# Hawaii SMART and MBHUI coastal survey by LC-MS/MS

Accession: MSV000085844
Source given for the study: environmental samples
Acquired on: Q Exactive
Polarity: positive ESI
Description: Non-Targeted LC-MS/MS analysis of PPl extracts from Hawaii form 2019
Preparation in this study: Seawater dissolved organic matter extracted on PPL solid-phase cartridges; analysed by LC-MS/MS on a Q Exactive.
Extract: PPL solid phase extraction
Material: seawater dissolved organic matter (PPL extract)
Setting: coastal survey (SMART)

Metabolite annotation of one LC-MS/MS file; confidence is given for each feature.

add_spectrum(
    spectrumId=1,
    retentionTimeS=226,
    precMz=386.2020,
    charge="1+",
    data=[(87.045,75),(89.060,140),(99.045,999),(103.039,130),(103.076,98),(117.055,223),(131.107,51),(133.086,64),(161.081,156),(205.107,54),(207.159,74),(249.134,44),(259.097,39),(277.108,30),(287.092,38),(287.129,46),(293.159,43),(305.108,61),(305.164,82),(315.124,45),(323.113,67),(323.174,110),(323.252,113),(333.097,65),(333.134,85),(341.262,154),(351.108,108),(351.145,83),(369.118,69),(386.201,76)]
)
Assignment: Ion C15H32NO10+, likely [M+NH4]+ of C15H28O10; structure open. Likely class: Carboxylic acids and derivatives.
Fragment ions: 386.201: C15H32NO10+ (precursor); 293.159: C13H25O7+ loss of C2H7NO3; 249.134: C11H21O6+; 207.159: C10H23O4+; 205.107: C9H17O5+; 161.081: C7H13O4+; 133.086: C6H13O3+; 131.107: C7H15O2+; 117.055: C5H9O3+; 103.076: C5H11O2+; 103.039: C4H7O3+; 99.045: C5H7O2+; 89.060: C4H9O2+; 87.045: C4H7O2+

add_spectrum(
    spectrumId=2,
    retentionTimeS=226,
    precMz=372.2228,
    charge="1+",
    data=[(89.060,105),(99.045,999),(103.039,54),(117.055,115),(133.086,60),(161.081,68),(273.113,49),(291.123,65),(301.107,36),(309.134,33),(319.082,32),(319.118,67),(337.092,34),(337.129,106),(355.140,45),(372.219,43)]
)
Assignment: Ion C15H34NO9+, likely [M+NH4]+ of C15H30O9; structure open. Likely class: Carboxylic acids and derivatives.
Fragment ions: 372.219: C15H34NO9+ (precursor); 161.081: C7H13O4+; 133.086: C6H13O3+; 117.055: C5H9O3+; 103.039: C4H7O3+; 99.045: C5H7O2+; 89.060: C4H9O2+

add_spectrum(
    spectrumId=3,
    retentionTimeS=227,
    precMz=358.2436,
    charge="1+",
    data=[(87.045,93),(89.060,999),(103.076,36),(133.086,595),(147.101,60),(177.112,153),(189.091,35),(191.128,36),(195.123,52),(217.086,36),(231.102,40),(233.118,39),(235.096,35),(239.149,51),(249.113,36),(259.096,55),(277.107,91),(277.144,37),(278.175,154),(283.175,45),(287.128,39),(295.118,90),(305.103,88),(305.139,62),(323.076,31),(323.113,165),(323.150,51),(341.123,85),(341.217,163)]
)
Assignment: Ion C15H36NO8+, likely [M+NH4]+ of C15H32O8; structure open. Likely class: Organooxygen compounds.
Fragment ions: 341.217: C15H33O8+ loss of NH3; 283.175: C12H27O7+ loss of C3H9NO; 239.149: C10H23O6+; 195.123: C8H19O5+; 177.112: C8H17O4+; 147.101: C7H15O3+; 133.086: C6H13O3+; 89.060: C4H9O2+; 87.045: C4H7O2+
Candidates for C15H32O8 [M+NH4]+, with the chance of each: COCCOCCOCCOCCOCCOCCOCCO, p=0.08; OCCCOCCOCCOCCOCCOCCOCCO, p=0.05; something else, p=0.87

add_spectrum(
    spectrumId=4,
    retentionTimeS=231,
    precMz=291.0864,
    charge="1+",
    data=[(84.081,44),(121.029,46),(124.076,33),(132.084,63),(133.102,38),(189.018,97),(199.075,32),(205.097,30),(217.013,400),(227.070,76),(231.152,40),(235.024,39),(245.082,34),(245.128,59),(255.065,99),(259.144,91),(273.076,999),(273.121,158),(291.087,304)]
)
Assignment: Ion C15H15O6+, likely [M+H]+ of C15H14O6; structure open.
Fragment ions: 291.087: C15H15O6+ (precursor); 273.076: C15H13O5+ loss of H2O; 255.065: C15H11O4+ loss of 2 H2O; 121.029: C7H5O2+

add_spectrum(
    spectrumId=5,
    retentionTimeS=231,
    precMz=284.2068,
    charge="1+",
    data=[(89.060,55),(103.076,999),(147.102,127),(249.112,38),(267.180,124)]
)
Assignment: Ion C12H30NO6+, likely [M+NH4]+ of C12H26O6; structure open. Likely class: Organooxygen compounds.
Fragment ions: 267.180: C12H27O6+ loss of NH3; 147.102: C7H15O3+; 103.076: C5H11O2+; 89.060: C4H9O2+
Candidates for C12H26O6 [M+NH4]+, with the chance of each: 2,5,8,11,14,17-Hexaoxaoctadecane, COCCOCCOCCOCCOCCOC, p=0.30; COCCOCCOCCOCCOCCCO, p=0.13; COCCOCCOCCOCCOCC(C)O, p=0.04; something else, p=0.53

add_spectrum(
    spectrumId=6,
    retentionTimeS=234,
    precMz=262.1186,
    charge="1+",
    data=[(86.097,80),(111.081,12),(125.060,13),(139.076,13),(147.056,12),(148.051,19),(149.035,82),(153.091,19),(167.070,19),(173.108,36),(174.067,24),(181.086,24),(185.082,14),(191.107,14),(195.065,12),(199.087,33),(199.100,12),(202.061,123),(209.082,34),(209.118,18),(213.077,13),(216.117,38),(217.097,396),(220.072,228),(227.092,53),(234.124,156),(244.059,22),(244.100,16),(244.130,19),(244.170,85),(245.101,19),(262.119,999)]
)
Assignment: Formula C13H15N3O3, ion [M+H]+. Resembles Imazapyr (CC(C)C1(C)N=C(c2ncccc2C(=O)O)NC1=O) but not peak for peak; possibly an isomer.
Fragment ions: 262.119: C13H16N3O3+ (precursor); 234.124: C12H16N3O2+ loss of CO; 220.072: C10H10N3O3+ loss of C3H6; 217.097: C12H13N2O2+ loss of CH3NO; 202.061: C10H8N3O2+ loss of C3H8O; 199.087: C12H11N2O+ loss of CH5NO2; 174.067: C9H8N3O+ loss of C4H8O2; 173.108: C11H13N2+ loss of C2H3NO3; 149.035: C7H5N2O2+; 148.051: C7H6N3O+; 147.056: C8H7N2O+; 86.097: C5H12N+

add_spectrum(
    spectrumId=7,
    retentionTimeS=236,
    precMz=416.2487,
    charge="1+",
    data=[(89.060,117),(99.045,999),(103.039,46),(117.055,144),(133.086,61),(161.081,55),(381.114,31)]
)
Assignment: Ion C17H38NO10+, likely [M+NH4]+ of C17H34O10; structure open.
Fragment ions: 161.081: C7H13O4+; 133.086: C6H13O3+; 117.055: C5H9O3+; 103.039: C4H7O3+; 99.045: C5H7O2+; 89.060: C4H9O2+

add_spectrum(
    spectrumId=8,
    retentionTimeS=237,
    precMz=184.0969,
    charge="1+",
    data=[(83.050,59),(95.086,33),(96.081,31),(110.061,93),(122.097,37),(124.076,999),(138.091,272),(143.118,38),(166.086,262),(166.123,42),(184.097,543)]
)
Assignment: Ion formula C9H14NO3+; adduct and structure open.
Fragment ions: 184.097: C9H14NO3+ (precursor); 166.086: C9H12NO2+ loss of H2O; 138.091: C8H12NO+ loss of CH2O2; 124.076: C7H10NO+ loss of C2H4O2; 110.061: C6H8NO+ loss of C3H6O2; 83.050: C5H7O+

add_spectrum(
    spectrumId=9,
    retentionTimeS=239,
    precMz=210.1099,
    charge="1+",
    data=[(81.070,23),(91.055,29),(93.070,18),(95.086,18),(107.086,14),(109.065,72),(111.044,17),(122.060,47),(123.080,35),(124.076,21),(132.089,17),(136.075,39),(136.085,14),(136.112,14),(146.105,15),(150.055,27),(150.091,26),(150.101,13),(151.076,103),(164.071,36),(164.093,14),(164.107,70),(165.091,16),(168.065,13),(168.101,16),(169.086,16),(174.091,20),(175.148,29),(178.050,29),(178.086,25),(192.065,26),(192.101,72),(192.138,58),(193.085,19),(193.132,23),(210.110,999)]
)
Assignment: Ion C9H17NNaO3+, likely [M+Na]+ of C9H17NO3; structure open. Likely class: Fatty Acyls. Another ion of the same compound would help confirm this.
Fragment ions: 210.110: C9H17NNaO3+ (precursor); 192.101: C9H15NNaO2+ loss of H2O; 169.086: C9H13O3+ loss of H4NNa; 168.101: C9H14NO2+ loss of H3NaO; 151.076: C9H11O2+ loss of H6NNaO; 150.091: C9H12NO+ loss of H5NaO2; 136.112: C9H14N+ loss of H3NaO3; 136.075: C8H10NO+ loss of CH7NaO2; 124.076: C7H10NO+ loss of C2H7NaO2; 123.080: C8H11O+ loss of CH6NNaO2; 122.060: C7H8NO+ loss of C2H9NaO2; 111.044: C6H7O2+ loss of C3H10NNaO; 109.065: C7H9O+; 107.086: C8H11+; 95.086: C7H11+; 93.070: C7H9+; 91.055: C7H7+; 81.070: C6H9+

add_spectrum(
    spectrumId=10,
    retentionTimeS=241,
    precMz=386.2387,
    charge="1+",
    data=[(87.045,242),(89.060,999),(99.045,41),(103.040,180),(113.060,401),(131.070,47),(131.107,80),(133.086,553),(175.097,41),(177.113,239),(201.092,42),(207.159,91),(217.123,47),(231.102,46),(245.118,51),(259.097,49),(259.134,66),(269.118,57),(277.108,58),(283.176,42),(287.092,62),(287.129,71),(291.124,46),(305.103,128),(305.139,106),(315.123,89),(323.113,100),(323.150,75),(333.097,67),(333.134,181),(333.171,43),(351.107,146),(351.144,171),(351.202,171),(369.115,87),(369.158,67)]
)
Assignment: Ion C16H36NO9+, likely [M+NH4]+ of C16H32O9; structure open.
Fragment ions: 351.202: C16H31O8+ loss of H2O + NH3; 283.176: C12H27O7+; 207.159: C10H23O4+; 201.092: C13H13O2+; 177.113: C8H17O4+; 175.097: C8H15O4+; 133.086: C6H13O3+; 131.107: C7H15O2+; 131.070: C6H11O3+; 113.060: C6H9O2+; 103.040: C4H7O3+; 99.045: C5H7O2+; 89.060: C4H9O2+; 87.045: C4H7O2+

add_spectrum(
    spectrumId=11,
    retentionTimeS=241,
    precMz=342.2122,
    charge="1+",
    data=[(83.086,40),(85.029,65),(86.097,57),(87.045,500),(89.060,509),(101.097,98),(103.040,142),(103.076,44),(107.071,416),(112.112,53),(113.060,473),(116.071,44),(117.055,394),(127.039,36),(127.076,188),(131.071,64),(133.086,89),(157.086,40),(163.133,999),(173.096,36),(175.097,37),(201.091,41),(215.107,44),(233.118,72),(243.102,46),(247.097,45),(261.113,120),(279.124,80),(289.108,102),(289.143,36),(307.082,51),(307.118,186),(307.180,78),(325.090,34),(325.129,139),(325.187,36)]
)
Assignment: Ion formula C14H32NO8+; adduct and structure open.
Fragment ions: 163.133: C8H19O3+; 157.086: C8H13O3+; 133.086: C6H13O3+; 131.071: C6H11O3+; 127.076: C7H11O2+; 117.055: C5H9O3+; 113.060: C6H9O2+; 107.071: C4H11O3+; 103.076: C5H11O2+; 103.040: C4H7O3+; 101.097: C6H13O+; 89.060: C4H9O2+; 87.045: C4H7O2+; 85.029: C4H5O2+; 83.086: C6H11+

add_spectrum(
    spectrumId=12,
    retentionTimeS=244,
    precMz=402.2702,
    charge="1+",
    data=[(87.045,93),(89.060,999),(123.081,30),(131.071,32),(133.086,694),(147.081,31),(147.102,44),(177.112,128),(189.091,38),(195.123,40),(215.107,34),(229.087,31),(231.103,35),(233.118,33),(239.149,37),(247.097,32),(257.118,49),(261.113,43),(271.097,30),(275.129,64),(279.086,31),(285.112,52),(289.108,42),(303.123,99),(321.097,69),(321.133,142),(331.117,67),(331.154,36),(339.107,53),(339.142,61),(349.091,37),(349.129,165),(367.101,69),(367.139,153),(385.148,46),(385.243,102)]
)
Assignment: Ion C17H40NO9+, likely [M+NH4]+ of C17H36O9; structure open. Likely class: Organooxygen compounds.
Fragment ions: 385.243: C17H37O9+ loss of NH3; 195.123: C8H19O5+; 177.112: C8H17O4+; 147.102: C7H15O3+; 133.086: C6H13O3+; 89.060: C4H9O2+; 87.045: C4H7O2+

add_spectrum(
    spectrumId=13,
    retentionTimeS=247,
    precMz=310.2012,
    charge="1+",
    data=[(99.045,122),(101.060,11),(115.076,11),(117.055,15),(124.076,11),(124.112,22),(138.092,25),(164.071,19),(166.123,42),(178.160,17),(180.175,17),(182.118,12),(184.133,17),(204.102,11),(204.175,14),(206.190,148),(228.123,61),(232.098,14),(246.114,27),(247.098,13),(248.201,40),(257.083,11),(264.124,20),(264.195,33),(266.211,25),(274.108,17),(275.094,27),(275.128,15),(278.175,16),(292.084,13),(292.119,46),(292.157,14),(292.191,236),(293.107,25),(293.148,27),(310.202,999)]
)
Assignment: Ion formula C17H28NO4+; adduct and structure open.
Fragment ions: 310.202: C17H28NO4+ (precursor); 292.191: C17H26NO3+ loss of H2O; 278.175: C16H24NO3+ loss of CH4O; 266.211: C16H28NO2+ loss of CO2; 248.201: C16H26NO+ loss of CH2O3; 228.123: C11H18NO4+ loss of C6H10; 206.190: C14H24N+; 204.175: C14H22N+; 184.133: C10H18NO2+; 182.118: C10H16NO2+; 180.175: C12H22N+; 178.160: C12H20N+; 166.123: C10H16NO+; 164.071: C9H10NO2+; 138.092: C8H12NO+; 124.112: C8H14N+; 124.076: C7H10NO+; 117.055: C5H9O3+; 115.076: C6H11O2+; 101.060: C5H9O2+; 99.045: C5H7O2+

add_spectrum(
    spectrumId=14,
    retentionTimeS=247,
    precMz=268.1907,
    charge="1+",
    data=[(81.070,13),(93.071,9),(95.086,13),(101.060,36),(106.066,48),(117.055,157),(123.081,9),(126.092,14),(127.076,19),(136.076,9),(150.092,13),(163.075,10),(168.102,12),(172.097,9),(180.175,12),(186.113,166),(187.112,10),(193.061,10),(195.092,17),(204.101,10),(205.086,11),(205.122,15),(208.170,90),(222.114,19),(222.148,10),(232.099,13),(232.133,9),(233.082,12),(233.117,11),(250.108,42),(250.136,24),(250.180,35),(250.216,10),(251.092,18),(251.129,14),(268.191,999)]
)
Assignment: Ion formula C15H26NO3+; adduct and structure open.
Fragment ions: 268.191: C15H26NO3+ (precursor); 222.148: C13H20NO2+ loss of C2H6O; 208.170: C13H22NO+ loss of C2H4O2; 205.122: C13H17O2+ loss of C2H9NO; 187.112: C13H15O+ loss of C2H11NO2; 186.113: C9H16NO3+ loss of C6H10; 180.175: C12H22N+ loss of C3H4O3; 172.097: C8H14NO3+ loss of C7H12; 168.102: C9H14NO2+; 150.092: C9H12NO+; 136.076: C8H10NO+; 127.076: C7H11O2+; 126.092: C7H12NO+; 123.081: C8H11O+; 117.055: C5H9O3+; 106.066: C7H8N+; 101.060: C5H9O2+; 95.086: C7H11+; 93.071: C7H9+; 81.070: C6H9+

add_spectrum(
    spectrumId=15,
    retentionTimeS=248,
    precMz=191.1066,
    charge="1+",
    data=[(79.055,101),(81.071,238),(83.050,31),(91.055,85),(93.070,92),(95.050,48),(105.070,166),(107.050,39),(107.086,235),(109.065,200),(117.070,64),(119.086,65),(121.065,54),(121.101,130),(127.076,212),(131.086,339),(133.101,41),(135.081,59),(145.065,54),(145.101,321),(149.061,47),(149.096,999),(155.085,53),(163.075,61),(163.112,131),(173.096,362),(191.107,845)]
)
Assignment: Ion formula C12H15O2+; adduct and structure open.
Fragment ions: 191.107: C12H15O2+ (precursor); 173.096: C12H13O+ loss of H2O; 163.112: C11H15O+ loss of CO; 163.075: C10H11O2+ loss of C2H4; 155.085: C12H11+ loss of 2 H2O; 149.096: C10H13O+ loss of C2H2O; 149.061: C9H9O2+ loss of C3H6; 145.101: C11H13+ loss of CH2O2; 145.065: C10H9O+ loss of C2H6O; 135.081: C9H11O+ loss of C3H4O; 133.101: C10H13+ loss of C2H2O2; 131.086: C10H11+ loss of C2H4O2; 127.076: C7H11O2+ loss of C5H4; 121.101: C9H13+ loss of C3H2O2; 121.065: C8H9O+ loss of C4H6O; 119.086: C9H11+ loss of C3H4O2; 117.070: C9H9+ loss of C3H6O2; 109.065: C7H9O+ loss of C5H6O; 107.086: C8H11+ loss of C4H4O2; 105.070: C8H9+ loss of C4H6O2; 95.050: C6H7O+ loss of C6H8O; 93.070: C7H9+ loss of C5H6O2; 91.055: C7H7+; 81.071: C6H9+; 79.055: C6H7+

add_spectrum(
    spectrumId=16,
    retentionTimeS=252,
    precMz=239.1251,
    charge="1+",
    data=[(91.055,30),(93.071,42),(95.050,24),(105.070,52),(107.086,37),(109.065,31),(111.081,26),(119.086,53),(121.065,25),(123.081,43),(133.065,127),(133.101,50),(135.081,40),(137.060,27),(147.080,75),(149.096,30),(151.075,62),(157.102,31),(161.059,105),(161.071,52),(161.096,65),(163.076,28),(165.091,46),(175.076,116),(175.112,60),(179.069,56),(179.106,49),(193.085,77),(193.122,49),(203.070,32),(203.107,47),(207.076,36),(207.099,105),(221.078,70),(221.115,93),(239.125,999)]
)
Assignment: Ion C11H20NaO4+, likely [M+Na]+ of C11H20O4; structure open.
Fragment ions: 239.125: C11H20NaO4+ (precursor); 221.115: C11H18NaO3+ loss of H2O; 207.099: C10H16NaO3+ loss of CH4O; 179.106: C11H15O2+ loss of H5NaO2; 179.069: C8H12NaO3+ loss of C3H8O; 165.091: C10H13O2+ loss of CH7NaO2; 161.096: C11H13O+ loss of H7NaO3; 151.075: C9H11O2+ loss of C2H9NaO2; 149.096: C10H13O+ loss of CH7NaO3; 147.080: C10H11O+ loss of CH9NaO3; 137.060: C8H9O2+; 135.081: C9H11O+; 133.101: C10H13+; 133.065: C9H9O+; 123.081: C8H11O+; 121.065: C8H9O+; 119.086: C9H11+; 111.081: C7H11O+; 109.065: C7H9O+; 107.086: C8H11+; 105.070: C8H9+; 95.050: C6H7O+; 93.071: C7H9+; 91.055: C7H7+

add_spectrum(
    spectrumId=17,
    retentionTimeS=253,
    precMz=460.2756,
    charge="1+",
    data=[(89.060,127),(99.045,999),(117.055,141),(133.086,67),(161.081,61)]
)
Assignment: Ion C19H42NO11+, likely [M+NH4]+ of C19H38O11; structure open.
Fragment ions: 161.081: C7H13O4+; 133.086: C6H13O3+; 117.055: C5H9O3+; 99.045: C5H7O2+; 89.060: C4H9O2+
Candidates for C19H38O11 [M+NH4]+, with the chance of each: O=C(O)CCOCCOCCOCCOCCOCCOCCOCCOCCO, p=0.20; O=C(CCOCCOCCOCCOCCO)OCCOCCOCCOCCO (in silico), p=0.15; something else, p=0.65

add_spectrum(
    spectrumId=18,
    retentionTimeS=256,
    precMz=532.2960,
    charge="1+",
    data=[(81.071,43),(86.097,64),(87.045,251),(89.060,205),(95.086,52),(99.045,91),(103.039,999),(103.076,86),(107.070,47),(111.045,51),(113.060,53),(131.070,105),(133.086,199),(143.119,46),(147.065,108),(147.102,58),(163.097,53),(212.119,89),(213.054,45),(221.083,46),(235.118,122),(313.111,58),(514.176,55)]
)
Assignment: Ion C22H46NO13+, likely [M+NH4]+ of C22H42O13; structure open. Likely class: Carboxylic acids and derivatives.
Fragment ions: 235.118: C10H19O6+; 163.097: C7H15O4+; 147.102: C7H15O3+; 147.065: C6H11O4+; 133.086: C6H13O3+; 131.070: C6H11O3+; 113.060: C6H9O2+; 111.045: C6H7O2+; 107.070: C4H11O3+; 103.076: C5H11O2+; 103.039: C4H7O3+; 99.045: C5H7O2+; 95.086: C7H11+; 89.060: C4H9O2+; 87.045: C4H7O2+; 81.071: C6H9+
Candidates for C22H42O13 [M+NH4]+, with the chance of each: COC(=O)CCOCCOCCOCCOCCOCCOCCOCCOCCOCC(=O)O, p=0.10; O=CCOCCOCCOCCOCCOCCOCCOCCOCCOCCOCC(=O)O, p=0.10; COC(=O)COCCOCCOCCOCCOCCOCCOCCOCCOCC(=O)OC, p=0.06; CC(=O)OCCOCCOCCOCCOCCOCCOCCOCCOCCOCC(=O)O, p=0.06; something else, p=0.68
